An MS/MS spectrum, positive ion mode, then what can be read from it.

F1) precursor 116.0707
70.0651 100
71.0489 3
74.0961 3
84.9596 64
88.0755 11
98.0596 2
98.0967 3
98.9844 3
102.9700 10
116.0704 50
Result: Composition C5H10NO2+; not identified further. Possibly formed in the source. Eluted at 0.8 min.
Fragment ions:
  70.0651: C4H8N+ (loss of CH2O2)
  88.0755: C4H10NO+ (loss of CO)
  116.0704: C5H10NO2+ precursor

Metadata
Organism or sample type: Mus musculus
MS platform: Q Exactive HF
This injection: material: pancreatic islets
Data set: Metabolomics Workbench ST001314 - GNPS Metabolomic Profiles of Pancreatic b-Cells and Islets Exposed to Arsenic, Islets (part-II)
